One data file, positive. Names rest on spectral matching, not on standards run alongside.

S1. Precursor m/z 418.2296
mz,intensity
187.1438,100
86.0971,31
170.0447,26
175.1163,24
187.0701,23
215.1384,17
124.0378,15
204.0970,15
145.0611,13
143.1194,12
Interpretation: Likely formula C17H31N5O7 ([M+H]+, ion C17H32N5O7+). Likely class: Polypeptides. Retention time: 51 s.
Peaks:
  215.1384 C10H19N2O3+
  204.0970 C7H14N3O4+
  187.1438 C9H19N2O2+
  187.0701 C5H9N5O3+•
  170.0447 C7H8NO4+
  145.0611 C5H9N2O3+
  124.0378 C4H4N4O+•
  86.0971 C5H12N+
Possible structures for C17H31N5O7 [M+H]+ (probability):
  CCC(C)C(NC(=O)C(N)C(C)O)C(=O)NC(CC(N)=O)C(=O)NC(C)C(=O)O (in silico) 0.04
  CC(C)CC(NC(=O)C(N)C(C)O)C(=O)NC(CC(N)=O)C(=O)NC(C)C(=O)O (in silico) 0.04
  CC(C)CC(N)C(=O)NC(C(=O)NC(CC(N)=O)C(=O)NC(C)C(=O)O)C(C)O (in silico) 0.03
  none of these 0.89

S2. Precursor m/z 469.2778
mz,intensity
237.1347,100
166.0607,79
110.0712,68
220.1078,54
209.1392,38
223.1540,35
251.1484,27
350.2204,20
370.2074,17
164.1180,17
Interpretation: Likely formula C21H36N6O6 ([M+H]+, ion C21H37N6O6+). Likely class: Polypeptides. Retention time: 60 s.
Peaks:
  370.2074 C16H28N5O5+
  251.1484 C11H23O6+
  237.1347 C11H17N4O2+
  223.1540 C10H23O5+
  220.1078 C11H14N3O2+
  166.0607 C7H8N3O2+
  164.1180 C9H14N3+
  110.0712 C5H8N3+
Possible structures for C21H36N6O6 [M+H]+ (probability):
  CCC(C)C(NC(=O)C(Cc1cnc[nH]1)NC(=O)C(N)C(C)C)C(=O)NC(C(=O)O)C(C)O (in silico) 0.11
  CC(C)CC(NC(=O)C(Cc1cnc[nH]1)NC(=O)C(N)C(C)C)C(=O)NC(C(=O)O)C(C)O (in silico) 0.05
  none of these 0.84

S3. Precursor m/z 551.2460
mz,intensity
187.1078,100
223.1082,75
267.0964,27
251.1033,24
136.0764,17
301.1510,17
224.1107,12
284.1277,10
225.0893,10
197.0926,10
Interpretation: Likely formula C24H34N6O9 ([M+H]+, ion C24H35N6O9+). Likely class: Polypeptides. Retention time: 64 s.
Peaks:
  301.1510 C12H21N4O5+
  284.1277 C17H18NO3+
  223.1082 C11H15N2O3+
  197.0926 C9H13N2O3+
  187.1078 C8H15N2O3+
  136.0764 C8H10NO+
Possible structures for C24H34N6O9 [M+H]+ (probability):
  CC(NC(=O)C1CCCN1C(=O)C(CC(N)=O)NC(=O)C(Cc1ccc(O)cc1)NC(=O)C(N)CO)C(=O)O (in silico) 0.22
  none of these 0.78

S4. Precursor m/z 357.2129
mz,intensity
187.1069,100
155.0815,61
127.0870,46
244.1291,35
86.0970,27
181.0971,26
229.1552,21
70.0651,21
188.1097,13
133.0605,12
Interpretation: Likely formula C16H28N4O5 ([M+H]+, ion C16H29N4O5+). Likely class: Polypeptides. Retention time: 77 s.
Peaks:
  244.1291 C10H18N3O4+
  229.1552 C11H21N2O3+
  187.1069 C8H15N2O3+
  181.0971 C9H13N2O2+
  155.0815 C7H11N2O2+
  133.0605 C4H9N2O3+
  127.0870 C6H11N2O+
  86.0970 C5H12N+
  70.0651 C4H8N+

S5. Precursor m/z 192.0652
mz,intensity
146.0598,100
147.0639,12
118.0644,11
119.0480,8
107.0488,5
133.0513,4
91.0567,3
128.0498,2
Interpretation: [M+H]+, C10H9NO3, O=C(O)Cc1c[nH]c2ccc(O)cc12, 5-hydroxyindole-3-acetic acid [level 2]. Belongs to Indoles and derivatives. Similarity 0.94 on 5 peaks. Retention time: 91 s.
Peaks:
  146.0598 C9H8NO+
  118.0644 C8H8N+

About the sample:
Organism: Mus musculus
Mass spectrometer: impact
Method: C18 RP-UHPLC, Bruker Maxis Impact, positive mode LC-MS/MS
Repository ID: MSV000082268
